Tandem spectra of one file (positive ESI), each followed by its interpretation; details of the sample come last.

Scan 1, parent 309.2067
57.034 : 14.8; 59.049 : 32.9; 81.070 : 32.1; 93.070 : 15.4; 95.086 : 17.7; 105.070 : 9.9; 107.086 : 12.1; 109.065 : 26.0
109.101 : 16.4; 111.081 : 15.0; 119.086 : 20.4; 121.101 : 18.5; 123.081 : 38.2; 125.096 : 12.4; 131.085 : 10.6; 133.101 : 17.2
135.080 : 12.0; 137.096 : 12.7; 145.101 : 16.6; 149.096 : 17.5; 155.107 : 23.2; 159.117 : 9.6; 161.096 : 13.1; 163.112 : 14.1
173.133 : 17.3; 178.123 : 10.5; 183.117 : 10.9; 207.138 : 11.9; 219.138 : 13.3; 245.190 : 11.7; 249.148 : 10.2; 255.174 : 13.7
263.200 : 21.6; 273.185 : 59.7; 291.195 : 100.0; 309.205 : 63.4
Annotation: Composition C18H29O4+; not identified further. RT 7.1 min.
Assigned peaks: m/z 57.034 C3H5O+ | m/z 59.049 C3H7O+ | m/z 81.070 C6H9+ | m/z 93.070 C7H9+ | m/z 95.086 C7H11+ | m/z 105.070 C8H9+ | m/z 107.086 C8H11+ | m/z 109.065 C7H9O+ | m/z 109.101 C8H13+ | m/z 111.081 C7H11O+ | m/z 119.086 C9H11+ | m/z 131.085 C10H11+ | m/z 133.101 C10H13+ | m/z 135.080 C9H11O+ | m/z 145.101 C11H13+ | m/z 149.096 C10H13O+ | m/z 155.107 C9H15O2+ | m/z 159.117 C12H15+ | m/z 161.096 C11H13O+ | m/z 163.112 C11H15O+ | m/z 173.133 C13H17+ | m/z 207.138 C13H19O2+ | m/z 219.138 C14H19O2+ (loss of C4H10O2) | m/z 245.190 C17H25O+ (loss of CH2O2 + H2O) | m/z 249.148 C15H21O3+ (loss of C3H8O) | m/z 255.174 C18H23O+ (loss of 3 H2O) | m/z 263.200 C17H27O2+ (loss of CH2O2) | m/z 273.185 C18H25O2+ (loss of 2 H2O) | m/z 291.195 C18H27O3+ (loss of H2O) | m/z 309.205 precursor

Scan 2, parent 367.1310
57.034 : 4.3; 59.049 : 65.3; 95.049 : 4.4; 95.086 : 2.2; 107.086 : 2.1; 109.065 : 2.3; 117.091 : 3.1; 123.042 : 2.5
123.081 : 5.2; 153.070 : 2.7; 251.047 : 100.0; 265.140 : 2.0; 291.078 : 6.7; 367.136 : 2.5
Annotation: Ion C18H24O6P+, likely [M+H]+ of C18H23O6P; structure open. Likely class: Organic phosphoric acids and derivatives. RT 7.8 min.
Assigned peaks: m/z 57.034 C3H5O+ | m/z 59.049 C3H7O+ | m/z 95.049 C6H7O+ | m/z 251.047 C12H12O4P+ | m/z 291.078 C15H16O4P+ (loss of C3H8O2)

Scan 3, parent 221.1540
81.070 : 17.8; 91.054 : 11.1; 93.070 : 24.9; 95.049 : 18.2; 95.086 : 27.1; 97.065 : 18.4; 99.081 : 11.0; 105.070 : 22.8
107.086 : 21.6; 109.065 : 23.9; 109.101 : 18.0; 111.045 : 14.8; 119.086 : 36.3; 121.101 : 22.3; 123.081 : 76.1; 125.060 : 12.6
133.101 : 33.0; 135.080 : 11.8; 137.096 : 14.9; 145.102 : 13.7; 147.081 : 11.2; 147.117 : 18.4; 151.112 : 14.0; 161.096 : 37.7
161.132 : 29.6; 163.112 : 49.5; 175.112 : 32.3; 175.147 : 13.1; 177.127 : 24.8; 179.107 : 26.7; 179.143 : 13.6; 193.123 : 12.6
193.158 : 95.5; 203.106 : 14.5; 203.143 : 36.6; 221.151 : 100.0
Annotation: No confident match or formula. RT 7.2 min.

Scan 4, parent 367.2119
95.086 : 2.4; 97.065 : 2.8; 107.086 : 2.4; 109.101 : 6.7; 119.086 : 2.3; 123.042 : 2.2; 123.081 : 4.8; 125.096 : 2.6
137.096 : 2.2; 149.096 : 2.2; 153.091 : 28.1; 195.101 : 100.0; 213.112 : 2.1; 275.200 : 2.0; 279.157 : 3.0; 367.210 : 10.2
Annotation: Composition C20H31O6+; not identified further. RT 7.5 min.
Assigned peaks: m/z 109.101 C8H13+ | m/z 153.091 C9H13O2+ | m/z 195.101 C11H15O3+ | m/z 367.210 precursor

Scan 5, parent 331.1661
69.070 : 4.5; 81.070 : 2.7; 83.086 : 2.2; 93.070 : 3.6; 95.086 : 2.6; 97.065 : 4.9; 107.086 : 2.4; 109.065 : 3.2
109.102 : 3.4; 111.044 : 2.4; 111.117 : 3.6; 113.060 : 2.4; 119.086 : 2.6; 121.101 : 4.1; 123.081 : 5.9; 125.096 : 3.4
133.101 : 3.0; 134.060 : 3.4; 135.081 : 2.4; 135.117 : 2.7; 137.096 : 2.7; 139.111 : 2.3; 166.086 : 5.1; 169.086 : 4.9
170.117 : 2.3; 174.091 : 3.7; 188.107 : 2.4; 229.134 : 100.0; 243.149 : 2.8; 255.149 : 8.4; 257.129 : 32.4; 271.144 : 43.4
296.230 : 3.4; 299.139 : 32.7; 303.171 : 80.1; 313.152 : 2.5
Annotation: Ion C18H23N2O4+, likely [M+H]+ of C18H22N2O4; structure open. RT 7.7 min.
Assigned peaks: m/z 69.070 C5H9+ | m/z 97.065 C6H9O+ | m/z 166.086 C9H12NO2+ | m/z 169.086 C9H13O3+ | m/z 229.134 C14H17N2O+ | m/z 255.149 C16H19N2O+ (loss of C2H4O3) | m/z 257.129 C15H17N2O2+ (loss of C3H6O2) | m/z 271.144 C16H19N2O2+ (loss of C2H4O2) | m/z 299.139 C17H19N2O3+ (loss of CH4O) | m/z 303.171 C17H23N2O3+ (loss of CO)
Ranked candidates for C18H22N2O4 [M+H]+: CCC1=C(C)C(=O)NC1=Cc1[nH]c(C=O)c(CCC(=O)OC)c1C 0.30 | CCC1=C(C)C(=Cc2[nH]c(C=O)c(CCC(=O)OC)c2C)NC1=O 0.05 | none of these 0.65

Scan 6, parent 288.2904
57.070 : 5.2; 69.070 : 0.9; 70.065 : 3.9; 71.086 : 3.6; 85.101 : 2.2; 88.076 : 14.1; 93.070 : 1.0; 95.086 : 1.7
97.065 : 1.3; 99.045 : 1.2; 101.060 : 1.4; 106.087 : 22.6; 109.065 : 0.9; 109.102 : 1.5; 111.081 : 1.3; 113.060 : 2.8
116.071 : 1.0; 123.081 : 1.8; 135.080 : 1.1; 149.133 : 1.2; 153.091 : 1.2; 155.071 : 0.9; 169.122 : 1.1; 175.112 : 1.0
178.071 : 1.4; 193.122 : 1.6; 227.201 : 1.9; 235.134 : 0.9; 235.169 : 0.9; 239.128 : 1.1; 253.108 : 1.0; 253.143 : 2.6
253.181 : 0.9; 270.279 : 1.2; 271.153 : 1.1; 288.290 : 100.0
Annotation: Composition C17H38NO2+; not identified further. RT 7.5 min.
Assigned peaks: m/z 57.070 C4H9+ | m/z 69.070 C5H9+ | m/z 71.086 C5H11+ | m/z 85.101 C6H13+ | m/z 93.070 C7H9+ | m/z 95.086 C7H11+ | m/z 97.065 C6H9O+ | m/z 101.060 C5H9O2+ | m/z 109.102 C8H13+ | m/z 111.081 C7H11O+ | m/z 149.133 C11H17+ | m/z 270.279 C17H36NO+ (loss of H2O) | m/z 288.290 precursor

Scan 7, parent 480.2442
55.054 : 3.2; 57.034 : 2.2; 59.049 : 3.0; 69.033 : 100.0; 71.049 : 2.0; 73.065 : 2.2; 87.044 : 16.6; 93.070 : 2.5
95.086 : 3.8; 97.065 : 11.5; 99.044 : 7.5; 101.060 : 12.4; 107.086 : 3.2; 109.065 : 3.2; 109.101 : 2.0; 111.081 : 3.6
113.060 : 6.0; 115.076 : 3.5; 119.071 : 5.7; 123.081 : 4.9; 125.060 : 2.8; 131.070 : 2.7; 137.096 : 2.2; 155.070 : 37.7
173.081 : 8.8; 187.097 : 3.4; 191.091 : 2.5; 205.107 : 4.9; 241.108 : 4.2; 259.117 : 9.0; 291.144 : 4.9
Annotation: Ion C21H38NO11+, likely [M+NH4]+ of C21H34O11; structure open. RT 7.5 min.
Assigned peaks: m/z 69.033 C4H5O+ | m/z 87.044 C4H7O2+ | m/z 97.065 C6H9O+ | m/z 99.044 C5H7O2+ | m/z 101.060 C5H9O2+ | m/z 113.060 C6H9O2+ | m/z 119.071 C5H11O3+ | m/z 155.070 C8H11O3+ | m/z 173.081 C8H13O4+ | m/z 205.107 C9H17O5+ | m/z 241.108 C12H17O5+ | m/z 259.117 C12H19O6+ | m/z 291.144 C13H23O7+
Ranked candidates for C21H34O11 [M+NH4]+: COC(=O)CC(C)OC(=O)CC(C)OC(=O)CC(C)OC(=O)CC(C)OC(=O)CC(C)O (in silico) 0.20 | none of these 0.80

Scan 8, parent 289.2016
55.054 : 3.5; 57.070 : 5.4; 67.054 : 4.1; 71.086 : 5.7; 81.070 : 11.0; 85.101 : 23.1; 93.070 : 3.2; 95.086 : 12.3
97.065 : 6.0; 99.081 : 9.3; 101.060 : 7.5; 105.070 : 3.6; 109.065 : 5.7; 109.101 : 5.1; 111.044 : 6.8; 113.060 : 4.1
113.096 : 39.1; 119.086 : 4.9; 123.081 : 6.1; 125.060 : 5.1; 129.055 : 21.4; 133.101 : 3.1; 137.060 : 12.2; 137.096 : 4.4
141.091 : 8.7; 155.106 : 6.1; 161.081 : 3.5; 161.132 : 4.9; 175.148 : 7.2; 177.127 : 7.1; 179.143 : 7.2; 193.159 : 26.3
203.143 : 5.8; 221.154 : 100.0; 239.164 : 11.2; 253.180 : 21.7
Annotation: Ion C15H29O5+, likely [M+H]+ of C15H28O5; structure open. RT 7.2 min.
Assigned peaks: m/z 57.070 C4H9+ | m/z 67.054 C5H7+ | m/z 71.086 C5H11+ | m/z 81.070 C6H9+ | m/z 85.101 C6H13+ | m/z 95.086 C7H11+ | m/z 97.065 C6H9O+ | m/z 99.081 C6H11O+ | m/z 101.060 C5H9O2+ | m/z 109.065 C7H9O+ | m/z 109.101 C8H13+ | m/z 111.044 C6H7O2+ | m/z 113.060 C6H9O2+ | m/z 113.096 C7H13O+ | m/z 119.086 C9H11+ | m/z 125.060 C7H9O2+ | m/z 129.055 C6H9O3+ | m/z 137.060 C8H9O2+ | m/z 141.091 C8H13O2+ | m/z 155.106 C9H15O2+ | m/z 161.132 C12H17+ | m/z 175.148 C13H19+ | m/z 177.127 C12H17O+ | m/z 179.143 C12H19O+ | m/z 193.159 C13H21O+ (loss of C2H8O4) | m/z 203.143 C14H19O+ (loss of CH10O4) | m/z 221.154 C14H21O2+ (loss of CH8O3) | m/z 239.164 C14H23O3+ (loss of CH6O2) | m/z 253.180 C15H25O3+ (loss of 2 H2O)

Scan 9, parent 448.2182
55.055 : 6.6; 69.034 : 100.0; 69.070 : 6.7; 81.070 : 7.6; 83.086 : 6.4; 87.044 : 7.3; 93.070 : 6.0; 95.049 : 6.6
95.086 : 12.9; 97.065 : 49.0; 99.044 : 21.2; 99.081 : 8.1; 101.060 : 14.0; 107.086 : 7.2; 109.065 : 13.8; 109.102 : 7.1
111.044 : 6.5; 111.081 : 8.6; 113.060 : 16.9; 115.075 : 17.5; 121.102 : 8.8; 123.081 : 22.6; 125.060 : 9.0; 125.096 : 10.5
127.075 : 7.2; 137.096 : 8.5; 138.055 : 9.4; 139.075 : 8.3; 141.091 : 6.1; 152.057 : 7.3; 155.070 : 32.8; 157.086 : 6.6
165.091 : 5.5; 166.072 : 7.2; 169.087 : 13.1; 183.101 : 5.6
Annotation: Ion C20H34NO10+, likely [M+NH4]+ of C20H30O10; structure open. RT 8.0 min.
Assigned peaks: m/z 55.055 C4H7+ | m/z 69.034 C4H5O+ | m/z 69.070 C5H9+ | m/z 81.070 C6H9+ | m/z 83.086 C6H11+ | m/z 87.044 C4H7O2+ | m/z 93.070 C7H9+ | m/z 95.049 C6H7O+ | m/z 95.086 C7H11+ | m/z 97.065 C6H9O+ | m/z 99.044 C5H7O2+ | m/z 99.081 C6H11O+ | m/z 101.060 C5H9O2+ | m/z 107.086 C8H11+ | m/z 109.065 C7H9O+ | m/z 109.102 C8H13+ | m/z 111.044 C6H7O2+ | m/z 111.081 C7H11O+ | m/z 113.060 C6H9O2+ | m/z 115.075 C6H11O2+ | m/z 125.060 C7H9O2+ | m/z 127.075 C7H11O2+ | m/z 139.075 C8H11O2+ | m/z 141.091 C8H13O2+ | m/z 155.070 C8H11O3+ | m/z 157.086 C8H13O3+ | m/z 165.091 C10H13O2+ | m/z 166.072 C5H12NO5+ | m/z 169.087 C9H13O3+ | m/z 183.101 C10H15O3+

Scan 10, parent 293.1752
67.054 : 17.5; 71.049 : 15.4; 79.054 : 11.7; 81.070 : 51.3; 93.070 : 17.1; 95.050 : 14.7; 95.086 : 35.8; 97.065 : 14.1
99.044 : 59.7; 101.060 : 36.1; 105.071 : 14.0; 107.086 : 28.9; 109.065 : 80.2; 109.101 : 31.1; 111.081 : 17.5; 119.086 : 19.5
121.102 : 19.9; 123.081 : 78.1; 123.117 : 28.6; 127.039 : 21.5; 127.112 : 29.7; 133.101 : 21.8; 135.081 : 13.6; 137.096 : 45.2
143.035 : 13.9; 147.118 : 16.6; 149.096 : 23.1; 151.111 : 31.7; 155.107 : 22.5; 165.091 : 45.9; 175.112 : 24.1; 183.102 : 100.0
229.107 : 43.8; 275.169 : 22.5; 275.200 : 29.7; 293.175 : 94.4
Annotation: Composition C17H25O4+; not identified further. RT 7.6 min.
Assigned peaks: m/z 67.054 C5H7+ | m/z 71.049 C4H7O+ | m/z 79.054 C6H7+ | m/z 81.070 C6H9+ | m/z 93.070 C7H9+ | m/z 95.050 C6H7O+ | m/z 95.086 C7H11+ | m/z 97.065 C6H9O+ | m/z 99.044 C5H7O2+ | m/z 101.060 C5H9O2+ | m/z 105.071 C8H9+ | m/z 107.086 C8H11+ | m/z 109.065 C7H9O+ | m/z 109.101 C8H13+ | m/z 111.081 C7H11O+ | m/z 119.086 C9H11+ | m/z 123.117 C9H15+ | m/z 127.039 C6H7O3+ | m/z 127.112 C8H15O+ | m/z 133.101 C10H13+ | m/z 135.081 C9H11O+ | m/z 143.035 C6H7O4+ | m/z 147.118 C11H15+ | m/z 149.096 C10H13O+ | m/z 151.111 C10H15O+ | m/z 155.107 C9H15O2+ | m/z 165.091 C10H13O2+ | m/z 175.112 C12H15O+ | m/z 183.102 C10H15O3+ | m/z 293.175 precursor

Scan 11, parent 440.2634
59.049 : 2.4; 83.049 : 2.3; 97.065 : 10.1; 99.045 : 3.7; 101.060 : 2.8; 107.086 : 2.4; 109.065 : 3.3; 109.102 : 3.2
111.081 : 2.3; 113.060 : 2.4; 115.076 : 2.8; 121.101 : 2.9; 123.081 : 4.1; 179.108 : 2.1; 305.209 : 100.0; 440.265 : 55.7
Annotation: Unassigned. RT 7.8 min.

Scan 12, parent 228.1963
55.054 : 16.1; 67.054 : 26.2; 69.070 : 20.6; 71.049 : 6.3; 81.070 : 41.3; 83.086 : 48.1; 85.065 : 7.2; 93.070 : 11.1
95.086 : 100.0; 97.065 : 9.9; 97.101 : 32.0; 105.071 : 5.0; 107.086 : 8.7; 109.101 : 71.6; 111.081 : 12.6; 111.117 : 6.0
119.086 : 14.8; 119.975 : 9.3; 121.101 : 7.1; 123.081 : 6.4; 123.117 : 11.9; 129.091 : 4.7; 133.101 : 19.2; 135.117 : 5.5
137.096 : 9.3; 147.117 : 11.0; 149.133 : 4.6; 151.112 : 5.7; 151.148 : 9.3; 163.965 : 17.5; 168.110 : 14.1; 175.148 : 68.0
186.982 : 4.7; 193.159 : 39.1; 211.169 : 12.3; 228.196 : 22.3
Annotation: Composition C13H26NO2+; not identified further. RT 7.2 min.
Assigned peaks: m/z 55.054 C4H7+ | m/z 67.054 C5H7+ | m/z 69.070 C5H9+ | m/z 71.049 C4H7O+ | m/z 81.070 C6H9+ | m/z 83.086 C6H11+ | m/z 85.065 C5H9O+ | m/z 93.070 C7H9+ | m/z 95.086 C7H11+ | m/z 97.065 C6H9O+ | m/z 97.101 C7H13+ | m/z 105.071 C8H9+ | m/z 107.086 C8H11+ | m/z 109.101 C8H13+ | m/z 111.081 C7H11O+ | m/z 111.117 C8H15+ | m/z 119.086 C9H11+ | m/z 123.117 C9H15+ | m/z 129.091 C7H13O2+ (loss of C6H13N) | m/z 133.101 C10H13+ (loss of C3H13NO2) | m/z 135.117 C10H15+ (loss of C3H11NO2) | m/z 147.117 C11H15+ (loss of C2H11NO2) | m/z 149.133 C11H17+ (loss of C2H9NO2) | m/z 151.112 C10H15O+ (loss of C3H11NO) | m/z 151.148 C11H19+ (loss of C2H7NO2) | m/z 175.148 C13H19+ (loss of 2 H2O + NH3) | m/z 193.159 C13H21O+ (loss of H2O + NH3) | m/z 211.169 C13H23O2+ (loss of NH3) | m/z 228.196 precursor

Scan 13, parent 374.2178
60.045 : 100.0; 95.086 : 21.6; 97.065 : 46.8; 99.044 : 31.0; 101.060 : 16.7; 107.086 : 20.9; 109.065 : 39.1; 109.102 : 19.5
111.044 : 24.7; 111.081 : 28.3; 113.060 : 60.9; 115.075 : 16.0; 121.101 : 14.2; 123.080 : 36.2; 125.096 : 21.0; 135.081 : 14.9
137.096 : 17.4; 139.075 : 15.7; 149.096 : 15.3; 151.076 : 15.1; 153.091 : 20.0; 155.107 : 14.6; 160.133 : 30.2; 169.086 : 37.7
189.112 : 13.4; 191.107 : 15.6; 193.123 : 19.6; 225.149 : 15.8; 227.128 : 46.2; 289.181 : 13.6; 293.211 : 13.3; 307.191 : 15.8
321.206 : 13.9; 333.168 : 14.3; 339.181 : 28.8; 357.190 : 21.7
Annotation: Composition C18H32NO7+; not identified further. RT 7.1 min.
Assigned peaks: m/z 95.086 C7H11+ | m/z 97.065 C6H9O+ | m/z 99.044 C5H7O2+ | m/z 101.060 C5H9O2+ | m/z 107.086 C8H11+ | m/z 109.065 C7H9O+ | m/z 109.102 C8H13+ | m/z 111.044 C6H7O2+ | m/z 111.081 C7H11O+ | m/z 113.060 C6H9O2+ | m/z 115.075 C6H11O2+ | m/z 135.081 C9H11O+ | m/z 139.075 C8H11O2+ | m/z 149.096 C10H13O+ | m/z 151.076 C9H11O2+ | m/z 153.091 C9H13O2+ | m/z 155.107 C9H15O2+ | m/z 160.133 C8H18NO2+ | m/z 169.086 C9H13O3+ | m/z 189.112 C9H17O4+ | m/z 191.107 C12H15O2+ | m/z 193.123 C12H17O2+ | m/z 225.149 C13H21O3+ | m/z 227.128 C12H19O4+ | m/z 339.181 C18H27O6+ (loss of H2O + NH3) | m/z 357.190 C18H29O7+ (loss of NH3)

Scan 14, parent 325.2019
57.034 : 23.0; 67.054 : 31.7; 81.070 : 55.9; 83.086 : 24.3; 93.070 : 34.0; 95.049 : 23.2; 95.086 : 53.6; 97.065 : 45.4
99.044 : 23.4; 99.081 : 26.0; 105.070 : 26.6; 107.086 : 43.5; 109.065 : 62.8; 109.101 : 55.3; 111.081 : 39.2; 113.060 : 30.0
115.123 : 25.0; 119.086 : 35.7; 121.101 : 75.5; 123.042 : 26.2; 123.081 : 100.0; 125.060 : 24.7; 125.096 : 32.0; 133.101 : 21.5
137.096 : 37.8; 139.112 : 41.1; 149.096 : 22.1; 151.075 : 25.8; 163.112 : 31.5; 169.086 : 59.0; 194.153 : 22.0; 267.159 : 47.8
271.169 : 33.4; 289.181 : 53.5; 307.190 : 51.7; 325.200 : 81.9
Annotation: Composition C18H29O5+; not identified further. RT 7.6 min.
Assigned peaks: m/z 57.034 C3H5O+ | m/z 67.054 C5H7+ | m/z 81.070 C6H9+ | m/z 83.086 C6H11+ | m/z 93.070 C7H9+ | m/z 95.049 C6H7O+ | m/z 95.086 C7H11+ | m/z 97.065 C6H9O+ | m/z 99.044 C5H7O2+ | m/z 99.081 C6H11O+ | m/z 105.070 C8H9+ | m/z 107.086 C8H11+ | m/z 109.065 C7H9O+ | m/z 109.101 C8H13+ | m/z 111.081 C7H11O+ | m/z 113.060 C6H9O2+ | m/z 119.086 C9H11+ | m/z 125.060 C7H9O2+ | m/z 133.101 C10H13+ | m/z 139.112 C9H15O+ | m/z 149.096 C10H13O+ | m/z 151.075 C9H11O2+ | m/z 163.112 C11H15O+ | m/z 169.086 C9H13O3+ | m/z 267.159 C15H23O4+ (loss of C3H6O) | m/z 271.169 C18H23O2+ (loss of 3 H2O) | m/z 289.181 C18H25O3+ (loss of 2 H2O) | m/z 307.190 C18H27O4+ (loss of H2O) | m/z 325.200 precursor

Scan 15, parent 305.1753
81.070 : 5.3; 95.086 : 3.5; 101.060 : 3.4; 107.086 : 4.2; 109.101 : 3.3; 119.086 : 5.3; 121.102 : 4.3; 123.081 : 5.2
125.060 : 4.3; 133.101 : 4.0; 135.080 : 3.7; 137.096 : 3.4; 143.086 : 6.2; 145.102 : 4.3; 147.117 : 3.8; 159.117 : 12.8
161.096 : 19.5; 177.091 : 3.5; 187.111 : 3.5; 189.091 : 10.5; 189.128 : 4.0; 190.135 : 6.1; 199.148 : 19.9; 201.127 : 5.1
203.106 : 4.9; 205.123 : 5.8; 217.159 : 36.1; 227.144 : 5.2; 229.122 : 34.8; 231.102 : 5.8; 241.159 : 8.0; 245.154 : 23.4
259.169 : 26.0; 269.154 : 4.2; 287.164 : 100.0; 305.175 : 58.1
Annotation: Ion C18H25O4+, likely [M+H]+ of C18H24O4; structure open. RT 7.4 min.
Assigned peaks: m/z 81.070 C6H9+ | m/z 107.086 C8H11+ | m/z 119.086 C9H11+ | m/z 125.060 C7H9O2+ | m/z 143.086 C11H11+ | m/z 145.102 C11H13+ | m/z 159.117 C12H15+ | m/z 161.096 C11H13O+ | m/z 189.091 C12H13O2+ | m/z 199.148 C15H19+ | m/z 201.127 C14H17O+ | m/z 203.106 C13H15O2+ | m/z 205.123 C13H17O2+ | m/z 217.159 C15H21O+ (loss of C3H4O3) | m/z 227.144 C16H19O+ (loss of C2H6O3) | m/z 229.122 C15H17O2+ (loss of C3H8O2) | m/z 231.102 C14H15O3+ (loss of C4H10O) | m/z 241.159 C17H21O+ (loss of CH2O2 + H2O) | m/z 245.154 C16H21O2+ (loss of C2H4O2) | m/z 259.169 C17H23O2+ (loss of CH2O2) | m/z 269.154 C18H21O2+ (loss of 2 H2O) | m/z 287.164 C18H23O3+ (loss of H2O) | m/z 305.175 precursor

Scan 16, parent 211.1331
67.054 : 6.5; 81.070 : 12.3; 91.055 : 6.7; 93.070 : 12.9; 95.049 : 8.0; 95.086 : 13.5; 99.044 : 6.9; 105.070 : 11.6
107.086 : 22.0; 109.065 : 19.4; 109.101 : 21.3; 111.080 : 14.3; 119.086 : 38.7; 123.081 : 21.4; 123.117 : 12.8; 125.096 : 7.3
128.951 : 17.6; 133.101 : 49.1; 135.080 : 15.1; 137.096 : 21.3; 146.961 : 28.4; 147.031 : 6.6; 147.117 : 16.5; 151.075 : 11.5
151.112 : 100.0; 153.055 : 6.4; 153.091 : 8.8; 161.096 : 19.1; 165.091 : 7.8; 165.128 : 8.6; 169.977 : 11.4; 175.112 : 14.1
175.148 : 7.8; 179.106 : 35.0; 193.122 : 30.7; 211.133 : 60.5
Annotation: Composition C12H19O3+; not identified further. RT 7.2 min.
Assigned peaks: m/z 67.054 C5H7+ | m/z 81.070 C6H9+ | m/z 91.055 C7H7+ | m/z 93.070 C7H9+ | m/z 95.049 C6H7O+ | m/z 95.086 C7H11+ | m/z 99.044 C5H7O2+ | m/z 105.070 C8H9+ | m/z 107.086 C8H11+ | m/z 109.065 C7H9O+ | m/z 109.101 C8H13+ | m/z 111.080 C7H11O+ | m/z 119.086 C9H11+ (loss of C3H8O3) | m/z 123.117 C9H15+ (loss of C3H4O3) | m/z 133.101 C10H13+ (loss of C2H6O3) | m/z 135.080 C9H11O+ (loss of C3H8O2) | m/z 147.117 C11H15+ (loss of CH2O2 + H2O) | m/z 151.075 C9H11O2+ (loss of C3H8O) | m/z 151.112 C10H15O+ (loss of C2H4O2) | m/z 153.055 C8H9O3+ (loss of C4H10) | m/z 153.091 C9H13O2+ (loss of C3H6O) | m/z 161.096 C11H13O+ (loss of CH6O2) | m/z 165.091 C10H13O2+ (loss of C2H6O) | m/z 165.128 C11H17O+ (loss of CH2O2) | m/z 175.112 C12H15O+ (loss of 2 H2O) | m/z 179.106 C11H15O2+ (loss of CH4O) | m/z 193.122 C12H17O2+ (loss of H2O) | m/z 211.133 precursor

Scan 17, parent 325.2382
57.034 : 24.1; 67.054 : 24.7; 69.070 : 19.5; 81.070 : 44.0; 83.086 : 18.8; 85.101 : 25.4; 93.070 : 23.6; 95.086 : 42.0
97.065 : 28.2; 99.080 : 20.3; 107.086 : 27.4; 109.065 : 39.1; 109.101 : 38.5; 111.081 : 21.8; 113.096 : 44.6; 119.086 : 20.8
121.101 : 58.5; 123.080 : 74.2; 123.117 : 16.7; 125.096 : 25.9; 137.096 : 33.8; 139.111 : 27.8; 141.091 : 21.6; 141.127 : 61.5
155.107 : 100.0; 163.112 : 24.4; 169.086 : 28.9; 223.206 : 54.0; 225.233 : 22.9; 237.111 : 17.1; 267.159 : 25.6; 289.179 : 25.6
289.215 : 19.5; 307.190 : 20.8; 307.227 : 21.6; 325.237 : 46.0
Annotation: Best ion formula, uncertain: C19H33O4+. RT 7.8 min.
Assigned peaks: m/z 57.034 C3H5O+ | m/z 67.054 C5H7+ | m/z 69.070 C5H9+ | m/z 81.070 C6H9+ | m/z 83.086 C6H11+ | m/z 85.101 C6H13+ | m/z 93.070 C7H9+ | m/z 95.086 C7H11+ | m/z 97.065 C6H9O+ | m/z 99.080 C6H11O+ | m/z 107.086 C8H11+ | m/z 109.065 C7H9O+ | m/z 109.101 C8H13+ | m/z 111.081 C7H11O+ | m/z 113.096 C7H13O+ | m/z 119.086 C9H11+ | m/z 123.117 C9H15+ | m/z 139.111 C9H15O+ | m/z 141.091 C8H13O2+ | m/z 141.127 C9H17O+ | m/z 155.107 C9H15O2+ | m/z 163.112 C11H15O+ | m/z 169.086 C9H13O3+ | m/z 223.206 C15H27O+ | m/z 267.159 C15H23O4+ (loss of C4H10) | m/z 289.215 C19H29O2+ (loss of 2 H2O) | m/z 307.227 C19H31O3+ (loss of H2O) | m/z 325.237 precursor

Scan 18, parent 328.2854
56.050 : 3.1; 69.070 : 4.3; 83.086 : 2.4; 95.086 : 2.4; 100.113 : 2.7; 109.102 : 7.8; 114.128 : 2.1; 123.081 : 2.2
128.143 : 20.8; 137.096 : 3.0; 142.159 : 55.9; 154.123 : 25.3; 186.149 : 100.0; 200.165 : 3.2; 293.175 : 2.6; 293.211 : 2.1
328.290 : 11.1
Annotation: Composition C19H38NO3+; not identified further. RT 7.4 min.
Assigned peaks: m/z 69.070 C5H9+ | m/z 109.102 C8H13+ | m/z 128.143 C8H18N+ | m/z 142.159 C9H20N+ | m/z 154.123 C9H16NO+ | m/z 186.149 C10H20NO2+

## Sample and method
Listed for the study as a whole: environmental samples, Synechococcus
Acquired on: Q Exactive
Study design: An interlaboratory ring trial of non-targeted LC-MS/MS for dissolved organic matter. Seawater DOM extract was mixed with different proportions of Synechococcus algal extract and compared with an algae-only sample and a process blank with standards.
Sample: material: Synechococcus algae extract only; method: positive mode, Q Exactive, MS2 DDA
Data set: DOM LCMS Interlab Ring Trial - Lab 2
Repository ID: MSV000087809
